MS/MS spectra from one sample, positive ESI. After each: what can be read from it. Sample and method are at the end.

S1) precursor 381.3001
81.0701 69 C6H9+
83.0857 50 C6H11+
89.0597 98
95.0855 100 C7H11+
97.1013 47 C7H13+
109.1013 79 C8H13+
121.1014 50 C9H13+
123.1165 36 C9H15+
364.3145 44
381.3004 38 C23H41O4+ (precursor)
Composition C23H41O4+; not identified further. RT = 670 s

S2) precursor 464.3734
81.0700 6 C6H9+
93.0699 5 C7H9+
95.0856 7 C7H11+
109.1012 11 C8H13+
154.1227 51 C9H16NO+
156.1383 8 C9H18NO+
186.1489 100 C10H20NO2+
414.3369 8 C27H44NO2+ loss of CH6O2
446.3631 6 C28H48NO3+ loss of H2O
464.3731 5 C28H50NO4+ (precursor)
Tentative composition C28H50NO4+. RT = 672 s

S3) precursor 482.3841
81.0700 33 C6H9+
83.0857 23 C6H11+
95.0855 60 C7H11+
109.1012 51 C8H13+
121.1013 31 C9H13+
175.1482 73 C13H19+
177.1639 27 C13H21+
193.1587 44 C13H21O+
205.1588 25 C14H21O+
228.1960 100 C13H26NO2+
Tentative composition C28H52NO5+. RT = 675 s

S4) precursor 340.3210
81.0700 60 C6H9+
83.0856 78 C6H11+
95.0855 60 C7H11+
97.1012 100 C7H13+
109.1012 40 C8H13+
111.1168 59 C8H15+
123.1167 28 C9H15+
141.1273 31 C9H17O+
305.2837 42 C21H37O+ loss of H2O + NH3
340.3242 37 C21H42NO2+ (precursor)
Composition C21H42NO2+; not identified further. RT = 663 s

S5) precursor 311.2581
81.0701 97 C6H9+
95.0855 100 C7H11+
99.0805 45 C6H11O+
109.1012 45 C8H13+
121.1012 29 C9H13+
135.1168 26 C10H15+
147.1169 65 C11H15+
243.2110 37 C18H27+ loss of CH8O3
261.2216 33 C18H29O+ loss of CH6O2
279.2320 39 C18H31O2+ loss of CH4O
Level 3: related to FA 18:2;O, with +CH2 (+14.0157 Da). (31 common, 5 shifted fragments) Ion C19H35O3+, neutral C19H34O3. Suggests one more CH2 (methylated form or homolog). The formula is firmer than the structure. RT = 676 s

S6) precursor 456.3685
81.0701 39 C6H9+
95.0855 86 C7H11+
109.1012 48 C8H13+
161.1325 30 C12H17+
169.1588 63 C11H21O+
175.1481 65 C13H19+
179.1430 38 C12H19O+
193.1587 42 C13H21O+
197.1535 54 C12H21O2+
228.1959 100 C13H26NO2+
Tentative composition C26H50NO5+. RT = 668 s

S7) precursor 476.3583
81.0700 10 C6H9+
83.0856 10 C6H11+
95.0855 14 C7H11+
97.1013 9 C7H13+
109.1012 8 C8H13+
117.0546 100 C5H9O3+
159.0652 9 C7H11O4+
265.2529 11 C18H33O+
339.2896 38 C21H39O3+
381.3002 94 C23H41O4+ loss of C2H9NO3
Likely formula C25H46O7 ([M+NH4]+, ion C25H50NO7+). RT = 669 s.
Chance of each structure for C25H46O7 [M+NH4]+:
CCCCCCCCCCCCCCCC(CC(=O)OC(CO)COC(C)=O)OC(C)=O, p=9%
not listed, p=91%

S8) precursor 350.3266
83.0857 7 C6H11+
85.1013 100 C6H13+
89.0598 39
99.1169 9 C7H15+
117.0910 34 C6H13O2+
133.0859 7
141.1638 10 C10H21+
151.0966 36 C6H15O4+
193.1435 12 C9H21O4+
333.3001 9 C19H41O4+ loss of NH3
Composition C19H44NO4+; not identified further. RT = 668 s.
Chance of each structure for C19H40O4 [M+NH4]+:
1-[1-(1-decoxypropan-2-yloxy)propan-2-yloxy]propan-2-ol, CCCCCCCCCCOCC(C)OCC(C)OCC(C)O, p=10%
not listed, p=90%

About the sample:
Source given for the study: environmental samples
MS platform: Q Exactive
Extract: solid phase extraction (PPL), methanol
Material: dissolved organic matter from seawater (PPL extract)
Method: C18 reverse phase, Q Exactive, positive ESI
Project: Lab ETNP 2017 and 2018
